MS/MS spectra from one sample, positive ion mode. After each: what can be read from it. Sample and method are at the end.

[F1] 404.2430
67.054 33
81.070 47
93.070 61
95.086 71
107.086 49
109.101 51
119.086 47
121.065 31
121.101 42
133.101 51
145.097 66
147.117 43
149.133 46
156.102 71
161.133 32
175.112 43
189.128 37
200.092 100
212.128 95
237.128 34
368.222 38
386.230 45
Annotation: Likely formula C23H33NO5 ([M+H]+, ion C23H34NO5+). It comes off at 389 s.
Annotated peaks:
  67.054 C5H7+
  81.070 C6H9+
  93.070 C7H9+
  95.086 C7H11+
  107.086 C8H11+
  109.101 C8H13+
  119.086 C9H11+
  121.065 C8H9O+
  121.101 C9H13+
  133.101 C10H13+
  147.117 C11H15+
  149.133 C11H17+
  156.102 C8H14NO2+
  161.133 C12H17+
  175.112 C12H15O+
  189.128 C13H17O+
  200.092 C9H14NO4+
  212.128 C11H18NO3+
  368.222 C23H30NO3+ (2 H2O lost)

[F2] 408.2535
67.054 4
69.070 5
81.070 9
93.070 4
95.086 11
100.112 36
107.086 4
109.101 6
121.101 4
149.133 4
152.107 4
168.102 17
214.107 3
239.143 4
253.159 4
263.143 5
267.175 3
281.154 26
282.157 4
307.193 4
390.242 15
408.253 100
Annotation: Formula only (level 4): ion C26H34NO3+; adduct uncertain. It comes off at 390 s.
Annotated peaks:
  67.054 C5H7+
  69.070 C5H9+
  81.070 C6H9+
  93.070 C7H9+
  95.086 C7H11+
  100.112 C6H14N+
  107.086 C8H11+
  109.101 C8H13+
  121.101 C9H13+
  149.133 C11H17+
  152.107 C9H14NO+
  168.102 C9H14NO2+
  239.143 C17H19O+
  253.159 C18H21O+
  263.143 C19H19O+
  267.175 C19H23O+
  281.154 C19H21O2+
  307.193 C21H25NO+•
  390.242 C26H32NO2+ (H2O lost)
  408.253 C26H34NO3+ (precursor)

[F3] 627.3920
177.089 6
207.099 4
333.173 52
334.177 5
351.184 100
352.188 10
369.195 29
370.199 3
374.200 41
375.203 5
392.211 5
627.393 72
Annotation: No confident match or formula. It comes off at 406 s.

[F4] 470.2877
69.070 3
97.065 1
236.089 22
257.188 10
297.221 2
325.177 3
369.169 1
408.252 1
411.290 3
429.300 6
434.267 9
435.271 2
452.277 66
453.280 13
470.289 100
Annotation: Likely formula C26H41NO5 ([M+Na]+, ion C26H41NNaO5+). It comes off at 421 s.
Annotated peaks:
  69.070 C5H9+
  236.089 C10H15NNaO4+
  257.188 C16H26NaO+
  325.177 C19H26NaO3+
  452.277 C26H39NNaO4+ (H2O lost)
  470.289 C26H41NNaO5+ (precursor)

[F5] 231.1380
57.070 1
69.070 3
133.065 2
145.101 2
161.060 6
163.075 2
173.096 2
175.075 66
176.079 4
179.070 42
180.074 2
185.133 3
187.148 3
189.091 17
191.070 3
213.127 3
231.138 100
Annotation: The ion is C15H19O2+. It comes off at 421 s.
Annotated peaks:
  161.060 C10H9O2+ (C5H10 lost)
  175.075 C11H11O2+ (C4H8 lost)
  187.148 C14H19+ (CO2 lost)
  189.091 C12H13O2+ (C3H6 lost)
  213.127 C15H17O+ (H2O lost)
  231.138 C15H19O2+ (precursor)

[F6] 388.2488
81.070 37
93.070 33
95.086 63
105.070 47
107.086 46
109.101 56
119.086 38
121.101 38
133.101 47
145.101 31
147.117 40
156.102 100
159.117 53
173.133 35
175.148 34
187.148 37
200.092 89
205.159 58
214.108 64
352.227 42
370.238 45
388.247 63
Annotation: Likely formula C23H33NO4 ([M+H]+, ion C23H34NO4+). It comes off at 435 s.
Annotated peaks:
  81.070 C6H9+
  93.070 C7H9+
  95.086 C7H11+
  105.070 C8H9+
  107.086 C8H11+
  109.101 C8H13+
  119.086 C9H11+
  121.101 C9H13+
  133.101 C10H13+
  145.101 C11H13+
  147.117 C11H15+
  156.102 C8H14NO2+
  159.117 C12H15+
  173.133 C13H17+
  175.148 C13H19+
  187.148 C14H19+
  200.092 C9H14NO4+
  205.159 C14H21O+
  214.108 C10H16NO4+
  352.227 C23H30NO2+ (2 H2O lost)
  370.238 C23H32NO3+ (H2O lost)
  388.247 C23H34NO4+ (precursor)

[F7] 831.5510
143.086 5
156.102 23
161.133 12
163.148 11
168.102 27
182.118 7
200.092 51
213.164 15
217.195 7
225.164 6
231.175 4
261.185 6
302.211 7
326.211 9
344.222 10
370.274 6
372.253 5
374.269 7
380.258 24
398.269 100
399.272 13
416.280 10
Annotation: The ion is C50H75N2O8+. Another ion of the same compound would help confirm this. It comes off at 460 s.
Annotated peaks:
  143.086 C11H11+
  156.102 C8H14NO2+
  161.133 C12H17+
  163.148 C12H19+
  168.102 C9H14NO2+
  182.118 C10H16NO2+
  200.092 C9H14NO4+
  213.164 C16H21+
  217.195 C16H25+
  225.164 C17H21+
  231.175 C16H23O+
  261.185 C17H25O2+
  302.211 C19H28NO2+
  326.211 C21H28NO2+
  344.222 C21H30NO3+
  370.274 C24H36NO2+
  372.253 C23H34NO3+
  374.269 C23H36NO3+
  380.258 C25H34NO2+
  398.269 C25H36NO3+
  416.280 C25H38NO4+

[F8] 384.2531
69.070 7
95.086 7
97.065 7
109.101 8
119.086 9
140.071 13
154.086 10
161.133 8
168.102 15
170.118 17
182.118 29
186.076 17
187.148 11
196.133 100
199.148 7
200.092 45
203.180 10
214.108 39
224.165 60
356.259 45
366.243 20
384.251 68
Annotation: Formula only (level 4): ion C24H34NO3+; adduct uncertain. It comes off at 462 s.
Annotated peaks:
  69.070 C5H9+
  95.086 C7H11+
  97.065 C6H9O+
  109.101 C8H13+
  119.086 C9H11+
  140.071 C7H10NO2+
  154.086 C8H12NO2+
  161.133 C12H17+
  168.102 C9H14NO2+
  170.118 C9H16NO2+
  182.118 C10H16NO2+
  187.148 C14H19+
  196.133 C11H18NO2+
  199.148 C15H19+
  203.180 C15H23+
  224.165 C13H22NO2+
  356.259 C23H34NO2+ (CO lost)
  366.243 C24H32NO2+ (H2O lost)
  384.251 C24H34NO3+ (precursor)

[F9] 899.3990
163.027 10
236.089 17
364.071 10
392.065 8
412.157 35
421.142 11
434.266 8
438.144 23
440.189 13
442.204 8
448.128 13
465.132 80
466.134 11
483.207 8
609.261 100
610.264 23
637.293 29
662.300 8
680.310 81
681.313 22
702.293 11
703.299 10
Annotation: No confident match or formula. It comes off at 491 s.

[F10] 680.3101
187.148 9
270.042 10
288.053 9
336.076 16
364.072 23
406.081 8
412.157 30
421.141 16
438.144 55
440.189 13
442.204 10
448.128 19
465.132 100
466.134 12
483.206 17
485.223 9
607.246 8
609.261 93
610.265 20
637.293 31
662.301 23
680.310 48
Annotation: Formula only (level 4): ion C35H43FN5O8+; adduct uncertain. Co-elutes with F9, which gives this ion as a fragment: possibly formed in the source. It comes off at 492 s.
Annotated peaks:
  187.148 C14H19+
  406.081 C16H13FN5O7+
  421.141 C20H22FN2O7+
  438.144 C20H23FN2O8+•
  440.189 C26H23FN5O+
  465.132 C24H20FN3O6+•
  483.206 C33H27N2O2+
  607.246 C33H36FN2O8+ (C2H7N3 lost)
  609.261 C33H38FN2O8+ (C2H5N3 lost)
  662.301 C35H41FN5O7+ (H2O lost)
  680.310 C35H43FN5O8+ (precursor)

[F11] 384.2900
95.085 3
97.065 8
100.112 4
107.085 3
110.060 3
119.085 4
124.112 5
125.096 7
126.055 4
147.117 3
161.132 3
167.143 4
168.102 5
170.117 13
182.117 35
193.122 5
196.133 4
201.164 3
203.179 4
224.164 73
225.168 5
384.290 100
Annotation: Formula only (level 4): ion C25H38NO2+; adduct uncertain. It comes off at 496 s.
Annotated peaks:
  95.085 C7H11+
  97.065 C6H9O+
  100.112 C6H14N+
  119.085 C9H11+
  124.112 C8H14N+
  125.096 C8H13O+
  126.055 C6H8NO2+
  161.132 C12H17+
  167.143 C11H19O+
  168.102 C9H14NO2+
  170.117 C9H16NO2+
  182.117 C10H16NO2+
  193.122 C12H17O2+
  196.133 C11H18NO2+
  203.179 C15H23+
  224.164 C13H22NO2+
  384.290 C25H38NO2+ (precursor)

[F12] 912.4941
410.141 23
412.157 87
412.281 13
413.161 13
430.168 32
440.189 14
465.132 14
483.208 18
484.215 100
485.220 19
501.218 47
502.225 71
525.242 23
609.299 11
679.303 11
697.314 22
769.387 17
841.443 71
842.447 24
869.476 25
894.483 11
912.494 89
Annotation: Unknown. It comes off at 513 s.

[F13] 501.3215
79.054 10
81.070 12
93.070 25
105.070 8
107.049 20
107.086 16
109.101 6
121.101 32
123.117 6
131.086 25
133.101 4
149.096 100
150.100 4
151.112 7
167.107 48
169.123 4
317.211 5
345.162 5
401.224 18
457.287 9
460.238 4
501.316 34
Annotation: The ion is C30H45O6+. It comes off at 527 s.
Annotated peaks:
  79.054 C6H7+
  81.070 C6H9+
  93.070 C7H9+
  105.070 C8H9+
  107.049 C7H7O+
  107.086 C8H11+
  109.101 C8H13+
  121.101 C9H13+
  123.117 C9H15+
  131.086 C10H11+
  133.101 C10H13+
  149.096 C10H13O+
  151.112 C10H15O+
  167.107 C10H15O2+
  317.211 C20H29O3+
  501.316 C30H45O6+ (precursor)

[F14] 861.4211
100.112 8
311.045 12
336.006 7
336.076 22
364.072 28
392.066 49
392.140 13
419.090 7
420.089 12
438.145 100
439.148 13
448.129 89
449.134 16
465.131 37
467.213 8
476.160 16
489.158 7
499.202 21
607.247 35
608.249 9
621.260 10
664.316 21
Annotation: No confident match or formula. It comes off at 527 s.

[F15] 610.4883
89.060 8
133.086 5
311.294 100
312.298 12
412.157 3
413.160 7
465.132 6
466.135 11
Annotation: Likely formula C32H64O9 ([M+NH4]+, ion C32H68NO9+). It comes off at 540 s.
Structure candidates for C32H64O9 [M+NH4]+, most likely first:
  CCCCCCCCCCCCCCCCCC(=O)OCCOCCOCCOCCOCCOCCOCCO: 0.49
  not listed: 0.51
Annotated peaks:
  311.294 C20H39O2+

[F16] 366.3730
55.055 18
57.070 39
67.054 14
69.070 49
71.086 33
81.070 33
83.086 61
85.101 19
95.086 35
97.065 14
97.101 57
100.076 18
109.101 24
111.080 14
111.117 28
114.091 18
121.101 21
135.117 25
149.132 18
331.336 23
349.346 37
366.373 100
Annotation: The ion is C24H48NO+. Class: Fatty Acyls. It comes off at 586 s.
Annotated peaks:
  55.055 C4H7+
  57.070 C4H9+
  67.054 C5H7+
  69.070 C5H9+
  71.086 C5H11+
  81.070 C6H9+
  83.086 C6H11+
  85.101 C6H13+
  95.086 C7H11+
  97.065 C6H9O+
  97.101 C7H13+
  100.076 C5H10NO+
  109.101 C8H13+
  111.080 C7H11O+
  111.117 C8H15+
  114.091 C6H12NO+
  121.101 C9H13+
  135.117 C10H15+
  149.132 C11H17+
  331.336 C24H43+ (H2O + NH3 lost)
  349.346 C24H45O+ (NH3 lost)
  366.373 C24H48NO+ (precursor)

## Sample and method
Organism or sample type: Alternaria
Instrument: Q Exactive
Study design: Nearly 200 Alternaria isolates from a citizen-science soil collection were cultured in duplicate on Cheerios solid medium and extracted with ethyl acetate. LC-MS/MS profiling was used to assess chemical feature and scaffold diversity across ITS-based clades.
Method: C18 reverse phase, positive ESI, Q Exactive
Time: 3 weeks
Extract: ethyl acetate
Material: fungal culture extract
Study: Chemical and Genetic Fungal Diversity
Keywords: LCMS, ALTERNARIA
Accession: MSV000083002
